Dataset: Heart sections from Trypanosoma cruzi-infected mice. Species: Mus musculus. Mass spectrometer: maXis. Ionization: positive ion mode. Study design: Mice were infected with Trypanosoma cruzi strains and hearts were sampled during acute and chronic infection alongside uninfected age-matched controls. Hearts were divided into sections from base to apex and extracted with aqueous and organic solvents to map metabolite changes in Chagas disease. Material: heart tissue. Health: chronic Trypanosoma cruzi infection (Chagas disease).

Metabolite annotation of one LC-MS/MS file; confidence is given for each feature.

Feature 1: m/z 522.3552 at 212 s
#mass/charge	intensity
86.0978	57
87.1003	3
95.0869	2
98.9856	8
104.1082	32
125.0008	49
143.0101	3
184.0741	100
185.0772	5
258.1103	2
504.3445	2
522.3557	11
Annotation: LPC 18:1, C26H52NO7P, [M+H]+; lysophosphatidylcholine by its class-specific fragments. The chain is known only by its carbons and double bonds.
Peaks:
  522.3557: precursor
  184.0741: C5H15NO4P+
  125.0008: C2H6O4P+
  104.1082: C5H14NO+
  98.9856: H4O4P+
  86.0978: C5H12N+

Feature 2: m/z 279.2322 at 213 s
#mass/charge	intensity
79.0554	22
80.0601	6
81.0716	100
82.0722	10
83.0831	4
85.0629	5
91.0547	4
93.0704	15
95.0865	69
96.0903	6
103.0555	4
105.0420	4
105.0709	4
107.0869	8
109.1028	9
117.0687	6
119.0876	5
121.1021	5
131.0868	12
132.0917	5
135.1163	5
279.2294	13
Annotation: The ion is C18H31O2+. Confidence 1.00.
Peaks:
  131.0868: C10H11+
  121.1021: C9H13+
  119.0876: C9H11+
  109.1028: C8H13+
  107.0869: C8H11+
  105.0709: C8H9+
  103.0555: C8H7+
  95.0865: C7H11+
  93.0704: C7H9+
  91.0547: C7H7+
  81.0716: C6H9+
  79.0554: C6H7+

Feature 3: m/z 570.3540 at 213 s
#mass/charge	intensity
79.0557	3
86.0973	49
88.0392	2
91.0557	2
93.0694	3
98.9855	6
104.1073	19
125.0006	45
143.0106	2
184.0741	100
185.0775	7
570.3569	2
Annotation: Level 3: LPC 22:5 | C30H52NO7P | [M+H]+.
Peaks:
  570.3569: precursor
  184.0741: C5H15NO4P+
  125.0006: C2H6O4P+
  104.1073: C5H14NO+
  98.9855: H4O4P+
  86.0973: C5H12N+

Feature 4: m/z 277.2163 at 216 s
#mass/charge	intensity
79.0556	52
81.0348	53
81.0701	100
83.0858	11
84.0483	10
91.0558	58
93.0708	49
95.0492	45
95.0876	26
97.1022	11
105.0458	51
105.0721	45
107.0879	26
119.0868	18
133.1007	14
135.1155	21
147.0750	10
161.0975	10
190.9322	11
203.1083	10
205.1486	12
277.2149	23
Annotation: The ion is C18H29O2+. Confidence 1.00.
Peaks:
  161.0975: C11H13O+
  119.0868: C9H11+
  107.0879: C8H11+
  105.0721: C8H9+
  97.1022: C7H13+
  95.0876: C7H11+
  95.0492: C6H7O+
  93.0708: C7H9+
  91.0558: C7H7+
  83.0858: C6H11+
  81.0701: C6H9+
  81.0348: C5H5O+
  79.0556: C6H7+

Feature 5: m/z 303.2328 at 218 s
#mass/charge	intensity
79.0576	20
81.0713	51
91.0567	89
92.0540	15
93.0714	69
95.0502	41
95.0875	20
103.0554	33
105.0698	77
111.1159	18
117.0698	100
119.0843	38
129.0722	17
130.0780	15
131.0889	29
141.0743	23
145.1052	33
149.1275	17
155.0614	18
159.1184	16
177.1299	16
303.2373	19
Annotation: The ion is C20H31O2+. Confidence 1.00.
Peaks:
  303.2373: precursor
  177.1299: C12H17O+
  159.1184: C12H15+
  129.0722: C10H9+
  117.0698: C9H9+
  105.0698: C8H9+
  103.0554: C8H7+
  95.0875: C7H11+
  95.0502: C6H7O+
  93.0714: C7H9+
  91.0567: C7H7+
  81.0713: C6H9+
Ranked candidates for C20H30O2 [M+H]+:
  Methyl-1-testosterone, CC12C=CC(=O)CC1CCC1C2CCC2(C)C1CCC2(C)O (0.10)
  COC1CCC2C3CCC4CC(=O)C=CC4(C)C3CCC12C (0.07)
  CC1CCC2C3CCC4CC(=O)C=CC4(C)C3CCC12CO (0.07)
  not listed (0.76)
